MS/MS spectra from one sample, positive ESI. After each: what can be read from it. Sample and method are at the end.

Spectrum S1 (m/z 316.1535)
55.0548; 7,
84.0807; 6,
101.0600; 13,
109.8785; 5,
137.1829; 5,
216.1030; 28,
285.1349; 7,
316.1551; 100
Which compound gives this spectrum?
Composition C18H22NO4+; not identified further. tR 1.2 min.
Peaks: m/z 55.0548 C4H7+ | m/z 84.0807 C5H10N+ | m/z 101.0600 C5H9O2+ | m/z 216.1030 C13H14NO2+ | m/z 285.1349 C17H19NO3+• | m/z 316.1551 C18H22NO4+ precursor

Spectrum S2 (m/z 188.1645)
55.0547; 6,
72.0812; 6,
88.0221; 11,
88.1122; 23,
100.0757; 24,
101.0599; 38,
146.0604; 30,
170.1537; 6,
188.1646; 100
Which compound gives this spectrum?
C10H22NO2+; most likely C10H21NO2 as [M+H]+. No structure assigned. tR 1.4 min.
Peaks: m/z 55.0547 C4H7+ | m/z 72.0812 C4H10N+ | m/z 88.1122 C5H14N+ | m/z 100.0757 C5H10NO+ (loss of C5H12O) | m/z 101.0599 C5H9O2+ (loss of C5H13N) | m/z 170.1537 C10H20NO+ (loss of H2O) | m/z 188.1646 C10H22NO2+ precursor

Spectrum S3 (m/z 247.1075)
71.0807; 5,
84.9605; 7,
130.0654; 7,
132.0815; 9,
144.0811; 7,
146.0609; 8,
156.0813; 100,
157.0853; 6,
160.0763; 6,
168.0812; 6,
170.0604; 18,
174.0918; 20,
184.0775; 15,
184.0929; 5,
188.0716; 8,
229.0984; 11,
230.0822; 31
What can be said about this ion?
C13H15N2O3+; most likely C13H14N2O3 as [M+H]+. No structure assigned. tR 1.4 min.
Peaks: m/z 130.0654 C9H8N+ | m/z 132.0815 C9H10N+ | m/z 144.0811 C10H10N+ | m/z 146.0609 C9H8NO+ | m/z 156.0813 C11H10N+ (loss of C2H5NO3) | m/z 160.0763 C10H10NO+ (loss of C3H5NO2) | m/z 168.0812 C12H10N+ (loss of CH5NO3) | m/z 170.0604 C11H8NO+ (loss of C2H7NO2) | m/z 174.0918 C11H12NO+ (loss of C2H3NO2) | m/z 188.0716 C11H10NO2+ (loss of C2H5NO) | m/z 229.0984 C13H13N2O2+ (loss of H2O) | m/z 230.0822 C13H12NO3+ (loss of NH3)
Chance of each structure for C13H14N2O3 [M+H]+: O=C(O)C1Cc2c([nH]c3ccccc23)C(CO)N1: 43% | 2-amino-5-(1H-indol-3-yl)-4-oxopentanoic acid, NC(CC(=O)Cc1c[nH]c2ccccc12)C(=O)O: 4% | something else: 53%

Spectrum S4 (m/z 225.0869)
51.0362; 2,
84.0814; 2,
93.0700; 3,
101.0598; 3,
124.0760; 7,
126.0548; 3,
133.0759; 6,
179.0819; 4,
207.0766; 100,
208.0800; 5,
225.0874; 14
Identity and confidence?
C10H13N2O4+; most likely C10H12N2O4 as [M+H]+. No structure assigned. tR 1.5 min.
Peaks: m/z 124.0760 C7H10NO+ | m/z 133.0759 C8H9N2+ (loss of C2H4O4) | m/z 179.0819 C9H11N2O2+ (loss of CH2O2) | m/z 207.0766 C10H11N2O3+ (loss of H2O) | m/z 225.0874 C10H13N2O4+ precursor
Chance of each structure for C10H12N2O4 [M+H]+: 3-[5-(2-carboxyethyl)pyrazin-2-yl]propanoic acid, O=C(O)CCc1cnc(CCC(=O)O)cn1: 28% | something else: 72%

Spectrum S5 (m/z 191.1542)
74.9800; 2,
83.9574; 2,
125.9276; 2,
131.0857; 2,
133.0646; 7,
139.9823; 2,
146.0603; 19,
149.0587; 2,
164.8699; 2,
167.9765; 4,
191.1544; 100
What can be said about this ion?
No annotation. tR 2.0 min.

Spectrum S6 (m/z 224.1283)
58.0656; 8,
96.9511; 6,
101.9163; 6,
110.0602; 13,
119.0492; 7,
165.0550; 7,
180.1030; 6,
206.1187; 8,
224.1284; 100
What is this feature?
Composition C12H18NO3+; not identified further. tR 2.0 min.
Peaks: m/z 58.0656 C3H8N+ | m/z 110.0602 C6H8NO+ | m/z 119.0492 C8H7O+ | m/z 165.0550 C9H9O3+ (loss of C3H9N) | m/z 180.1030 C10H14NO2+ (loss of C2H4O) | m/z 224.1284 C12H18NO3+ precursor

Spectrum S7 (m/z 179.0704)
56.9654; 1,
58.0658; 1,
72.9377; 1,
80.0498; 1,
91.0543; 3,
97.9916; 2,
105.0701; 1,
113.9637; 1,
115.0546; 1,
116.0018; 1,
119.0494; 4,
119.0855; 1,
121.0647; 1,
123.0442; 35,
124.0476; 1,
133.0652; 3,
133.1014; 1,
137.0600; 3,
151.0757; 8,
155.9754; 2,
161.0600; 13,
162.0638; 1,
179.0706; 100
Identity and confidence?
Composition C10H11O3+; not identified further. tR 2.2 min.
Peaks: m/z 91.0543 C7H7+ (loss of C3H4O3) | m/z 119.0494 C8H7O+ (loss of C2H4O2) | m/z 123.0442 C7H7O2+ (loss of C3H4O) | m/z 133.0652 C9H9O+ (loss of CH2O2) | m/z 137.0600 C8H9O2+ (loss of C2H2O) | m/z 151.0757 C9H11O2+ (loss of CO) | m/z 161.0600 C10H9O2+ (loss of H2O) | m/z 179.0706 C10H11O3+ precursor

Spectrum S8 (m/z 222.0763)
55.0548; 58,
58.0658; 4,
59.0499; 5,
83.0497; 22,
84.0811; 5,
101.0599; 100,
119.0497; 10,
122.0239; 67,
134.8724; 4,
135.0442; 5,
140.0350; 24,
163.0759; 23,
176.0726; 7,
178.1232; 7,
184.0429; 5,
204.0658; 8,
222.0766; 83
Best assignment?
Composition C11H12NO4+; not identified further. This ion alone may not settle the call. tR 2.3 min.
Peaks: m/z 55.0548 C4H7+ | m/z 58.0658 C3H8N+ | m/z 59.0499 C3H7O+ | m/z 83.0497 C5H7O+ | m/z 101.0599 C5H9O2+ | m/z 119.0497 C8H7O+ | m/z 122.0239 C6H4NO2+ | m/z 135.0442 C8H7O2+ (loss of C3H5NO2) | m/z 140.0350 C6H6NO3+ (loss of C5H6O) | m/z 163.0759 C10H11O2+ (loss of CHNO2) | m/z 204.0658 C11H10NO3+ (loss of H2O) | m/z 222.0766 C11H12NO4+ precursor

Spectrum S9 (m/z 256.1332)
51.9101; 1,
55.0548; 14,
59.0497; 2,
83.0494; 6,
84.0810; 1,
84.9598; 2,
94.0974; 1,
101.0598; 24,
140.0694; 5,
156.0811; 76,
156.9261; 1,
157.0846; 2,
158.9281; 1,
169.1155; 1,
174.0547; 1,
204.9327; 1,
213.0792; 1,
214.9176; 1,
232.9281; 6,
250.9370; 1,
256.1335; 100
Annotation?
C16H18NO2+; most likely C16H18NO2 as [M]+. No structure assigned. Likely class: Pyridines and derivatives. tR 2.5 min.
Peaks: m/z 55.0548 C4H7+ | m/z 83.0494 C5H7O+ | m/z 101.0598 C5H9O2+ | m/z 156.0811 C11H10N+ | m/z 256.1335 C16H18NO2+ precursor
Chance of each structure for C16H18NO2 [M]+: O=C(O)CCCC[n+]1ccc(-c2ccccc2)cc1 (in silico): 18% | O=C(O)CCCC[n+]1cccc(-c2ccccc2)c1 (in silico): 3% | something else: 79%

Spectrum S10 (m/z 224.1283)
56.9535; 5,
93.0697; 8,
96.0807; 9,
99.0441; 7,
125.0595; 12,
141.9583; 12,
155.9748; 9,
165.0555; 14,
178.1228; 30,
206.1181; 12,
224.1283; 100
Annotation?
Composition C12H18NO3+; not identified further. tR 2.5 min.
Peaks: m/z 93.0697 C7H9+ | m/z 96.0807 C6H10N+ | m/z 99.0441 C5H7O2+ | m/z 125.0595 C7H9O2+ (loss of C5H9NO) | m/z 165.0555 C9H9O3+ (loss of C3H9N) | m/z 178.1228 C11H16NO+ (loss of CH2O2) | m/z 206.1181 C12H16NO2+ (loss of H2O) | m/z 224.1283 C12H18NO3+ precursor

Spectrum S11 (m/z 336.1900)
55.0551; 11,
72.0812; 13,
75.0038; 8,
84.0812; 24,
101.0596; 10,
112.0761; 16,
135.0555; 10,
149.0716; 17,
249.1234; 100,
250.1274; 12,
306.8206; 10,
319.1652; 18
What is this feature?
Composition C17H26N3O4+; not identified further. tR 2.5 min.
Peaks: m/z 55.0551 C4H7+ | m/z 72.0812 C4H10N+ | m/z 84.0812 C5H10N+ | m/z 101.0596 C5H9O2+ | m/z 112.0761 C6H10NO+ | m/z 135.0555 C7H7N2O+ | m/z 149.0716 C8H9N2O+ | m/z 249.1234 C13H17N2O3+ (loss of C4H9NO) | m/z 319.1652 C17H23N2O4+ (loss of NH3)

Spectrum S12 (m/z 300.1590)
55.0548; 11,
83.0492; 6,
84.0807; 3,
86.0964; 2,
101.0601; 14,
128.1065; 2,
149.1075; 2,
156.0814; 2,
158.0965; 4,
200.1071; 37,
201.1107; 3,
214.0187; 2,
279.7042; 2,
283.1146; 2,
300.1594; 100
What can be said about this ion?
Composition C18H22NO3+; not identified further. tR 2.6 min.
Peaks: m/z 55.0548 C4H7+ | m/z 83.0492 C5H7O+ | m/z 84.0807 C5H10N+ | m/z 86.0964 C5H12N+ | m/z 101.0601 C5H9O2+ | m/z 128.1065 C7H14NO+ | m/z 156.0814 C11H10N+ | m/z 158.0965 C11H12N+ | m/z 200.1071 C13H14NO+ | m/z 300.1594 C18H22NO3+ precursor

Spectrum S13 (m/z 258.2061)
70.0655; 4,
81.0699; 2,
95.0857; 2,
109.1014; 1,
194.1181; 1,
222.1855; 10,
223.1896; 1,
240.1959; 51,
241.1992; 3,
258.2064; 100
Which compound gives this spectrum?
C14H28NO3+; most likely C14H27NO3 as [M+H]+. No structure assigned. tR 2.6 min.
Peaks: m/z 70.0655 C4H8N+ | m/z 95.0857 C7H11+ | m/z 222.1855 C14H24NO+ (loss of 2 H2O) | m/z 240.1959 C14H26NO2+ (loss of H2O) | m/z 258.2064 C14H28NO3+ precursor
Chance of each structure for C14H27NO3 [M+H]+: CC1NC(CCCCCCCC(=O)O)CCC1O: 21% | something else: 79%

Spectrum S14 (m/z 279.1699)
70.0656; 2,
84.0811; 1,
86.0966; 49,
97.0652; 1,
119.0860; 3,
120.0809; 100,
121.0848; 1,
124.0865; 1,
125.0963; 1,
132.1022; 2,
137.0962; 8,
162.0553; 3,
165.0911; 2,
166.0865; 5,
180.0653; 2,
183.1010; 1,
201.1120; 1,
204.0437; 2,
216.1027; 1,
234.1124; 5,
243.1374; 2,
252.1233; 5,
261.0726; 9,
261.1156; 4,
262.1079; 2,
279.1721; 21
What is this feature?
Formula C15H22N2O3, ion [M+H]+. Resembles H-Phe-Leu-OH (CC(C)CC(NC(=O)C(N)Cc1ccccc1)C(=O)O) but not peak for peak; possibly an isomer. Could also be H-Leu-Phe-OH (CC(C)CC(N)C(=O)NC(Cc1ccccc1)C(=O)O). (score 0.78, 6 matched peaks). tR 2.7 min.
Peaks: m/z 70.0656 C4H8N+ | m/z 84.0811 C5H10N+ | m/z 86.0966 C5H12N+ | m/z 120.0809 C8H10N+ | m/z 132.1022 C6H14NO2+ | m/z 279.1721 C15H23N2O3+ precursor

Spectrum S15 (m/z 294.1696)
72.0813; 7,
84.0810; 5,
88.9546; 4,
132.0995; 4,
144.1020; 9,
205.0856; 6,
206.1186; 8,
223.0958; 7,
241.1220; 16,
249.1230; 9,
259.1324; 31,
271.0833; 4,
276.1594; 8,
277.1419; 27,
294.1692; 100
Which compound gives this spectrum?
Composition C16H24NO4+; not identified further. tR 2.8 min.
Peaks: m/z 72.0813 C4H10N+ | m/z 84.0810 C5H10N+ | m/z 144.1020 C7H14NO2+ | m/z 205.0856 C12H13O3+ (loss of C4H11NO) | m/z 206.1186 C12H16NO2+ (loss of C4H8O2) | m/z 223.0958 C12H15O4+ (loss of C4H9N) | m/z 241.1220 C16H17O2+ (loss of 2 H2O + NH3) | m/z 259.1324 C16H19O3+ (loss of H2O + NH3) | m/z 276.1594 C16H22NO3+ (loss of H2O) | m/z 294.1692 C16H24NO4+ precursor

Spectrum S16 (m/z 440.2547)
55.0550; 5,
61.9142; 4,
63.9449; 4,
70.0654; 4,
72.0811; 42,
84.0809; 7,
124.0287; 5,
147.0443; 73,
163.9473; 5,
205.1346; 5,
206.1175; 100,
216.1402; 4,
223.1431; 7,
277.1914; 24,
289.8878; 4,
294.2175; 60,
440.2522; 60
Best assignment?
C25H34N3O4+; most likely C25H33N3O4 as [M+H]+. No structure assigned. Likely class: Cinnamic acids and derivatives. tR 2.9 min.
Peaks: m/z 55.0550 C4H7+ | m/z 70.0654 C4H8N+ | m/z 72.0811 C4H10N+ | m/z 84.0809 C5H10N+ | m/z 147.0443 C9H7O2+ | m/z 205.1346 C12H17N2O+ | m/z 206.1175 C12H16NO2+ | m/z 277.1914 C16H25N2O2+ | m/z 294.2175 C16H28N3O2+ | m/z 440.2522 C25H34N3O4+ precursor
Chance of each structure for C25H33N3O4 [M+H]+: O=C(C=Cc1ccc(O)cc1)NCCCCNCCCNC(=O)CCc1ccc(O)cc1 (in silico): 10% | NCCCCN(CCCNC(=O)CCc1ccc(O)cc1)C(=O)C=Cc1ccc(O)cc1 (in silico): 8% | something else: 82%

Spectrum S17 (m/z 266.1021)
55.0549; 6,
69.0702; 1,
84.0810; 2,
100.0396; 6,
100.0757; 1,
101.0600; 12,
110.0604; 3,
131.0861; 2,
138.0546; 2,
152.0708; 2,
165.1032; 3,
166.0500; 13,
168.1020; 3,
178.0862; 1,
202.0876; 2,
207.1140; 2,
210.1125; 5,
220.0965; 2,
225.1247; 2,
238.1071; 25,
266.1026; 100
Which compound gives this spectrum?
Composition C13H16NO5+; not identified further. tR 2.9 min.
Peaks: m/z 55.0549 C4H7+ | m/z 69.0702 C5H9+ | m/z 84.0810 C5H10N+ | m/z 100.0396 C4H6NO2+ | m/z 100.0757 C5H10NO+ | m/z 101.0600 C5H9O2+ | m/z 110.0604 C6H8NO+ | m/z 131.0861 C10H11+ | m/z 138.0546 C7H8NO2+ | m/z 152.0708 C8H10NO2+ | m/z 166.0500 C8H8NO3+ | m/z 168.1020 C9H14NO2+ (loss of C4H2O3) | m/z 178.0862 C10H12NO2+ (loss of C3H4O3) | m/z 210.1125 C11H16NO3+ (loss of C2O2) | m/z 220.0965 C12H14NO3+ (loss of CH2O2) | m/z 238.1071 C12H16NO4+ (loss of CO) | m/z 266.1026 C13H16NO5+ precursor

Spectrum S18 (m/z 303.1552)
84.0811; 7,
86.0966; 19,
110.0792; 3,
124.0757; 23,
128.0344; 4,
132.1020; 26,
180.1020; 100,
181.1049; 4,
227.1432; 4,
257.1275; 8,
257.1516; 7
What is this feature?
C13H23N2O6+; most likely C13H22N2O6 as [M+H]+. No structure assigned. Likely class: Carboxylic acids and derivatives. tR 2.9 min.
Peaks: m/z 84.0811 C5H10N+ | m/z 86.0966 C5H12N+ | m/z 124.0757 C7H10NO+ | m/z 132.1020 C6H14NO2+ | m/z 180.1020 C10H14NO2+

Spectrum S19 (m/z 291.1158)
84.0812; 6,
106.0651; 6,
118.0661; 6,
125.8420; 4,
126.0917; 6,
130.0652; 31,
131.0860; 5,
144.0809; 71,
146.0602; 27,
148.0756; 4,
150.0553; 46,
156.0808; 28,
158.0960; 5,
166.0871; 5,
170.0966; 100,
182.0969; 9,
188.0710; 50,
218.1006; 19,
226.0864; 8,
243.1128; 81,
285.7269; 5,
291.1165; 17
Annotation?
C15H19N2O2S+; most likely C15H18N2O2S as [M+H]+. No structure assigned. tR 3.0 min.
Peaks: m/z 84.0812 C5H10N+ | m/z 106.0651 C7H8N+ | m/z 118.0661 C8H8N+ | m/z 126.0917 C7H12NO+ | m/z 130.0652 C9H8N+ | m/z 131.0860 C10H11+ | m/z 144.0809 C10H10N+ | m/z 146.0602 C9H8NO+ | m/z 148.0756 C9H10NO+ | m/z 150.0553 C8H8NO2+ | m/z 156.0808 C11H10N+ | m/z 158.0960 C11H12N+ | m/z 166.0871 C9H12NO2+ | m/z 170.0966 C12H12N+ | m/z 182.0969 C13H12N+ | m/z 188.0710 C11H10NO2+ | m/z 218.1006 C13H16NS+ (loss of C2H3NO2) | m/z 226.0864 C14H12NO2+ (loss of CH7NS) | m/z 243.1128 C14H15N2O2+ (loss of CH4S) | m/z 291.1165 C15H19N2O2S+ precursor
Chance of each structure for C15H18N2O2S [M+H]+: CSCCC1NC(C(=O)O)Cc2c1[nH]c1ccccc21 (in silico): 19% | something else: 81%

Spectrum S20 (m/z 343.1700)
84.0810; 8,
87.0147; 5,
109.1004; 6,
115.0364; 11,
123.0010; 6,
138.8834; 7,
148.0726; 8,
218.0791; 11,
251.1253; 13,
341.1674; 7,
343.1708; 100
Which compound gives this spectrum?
Unassigned. tR 3.1 min.

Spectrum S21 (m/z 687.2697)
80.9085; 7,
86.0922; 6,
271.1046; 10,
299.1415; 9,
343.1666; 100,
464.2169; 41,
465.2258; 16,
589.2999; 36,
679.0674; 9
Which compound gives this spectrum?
No annotation. tR 3.2 min.

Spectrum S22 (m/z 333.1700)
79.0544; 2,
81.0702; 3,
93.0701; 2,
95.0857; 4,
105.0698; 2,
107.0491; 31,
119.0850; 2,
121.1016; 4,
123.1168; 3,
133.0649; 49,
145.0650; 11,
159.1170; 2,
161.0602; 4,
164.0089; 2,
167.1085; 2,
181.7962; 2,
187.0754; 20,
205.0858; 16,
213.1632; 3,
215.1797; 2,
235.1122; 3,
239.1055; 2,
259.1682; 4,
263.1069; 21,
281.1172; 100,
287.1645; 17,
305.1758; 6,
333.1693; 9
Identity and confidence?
Ion formula probably C19H25O5+. tR 3.3 min.
Peaks: m/z 107.0491 C7H7O+ | m/z 121.1016 C9H13+ | m/z 133.0649 C9H9O+ | m/z 145.0650 C10H9O+ | m/z 187.0754 C12H11O2+ | m/z 205.0858 C12H13O3+ | m/z 263.1069 C18H15O2+ (loss of CH10O3) | m/z 281.1172 C18H17O3+ (loss of CH8O2) | m/z 287.1645 C18H23O3+ (loss of CH2O2) | m/z 305.1758 C18H25O4+ (loss of CO) | m/z 333.1693 C19H25O5+ precursor

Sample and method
Species: Rattus norvegicus
Mass spectrometer: Q Exactive
Preparation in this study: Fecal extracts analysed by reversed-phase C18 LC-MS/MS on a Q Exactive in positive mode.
Material: feces
Treatment: control diet
Data set: ONR Primary - Rat - fecal
Tags: ONR, Stool, metabolomics, sleep, GNPS
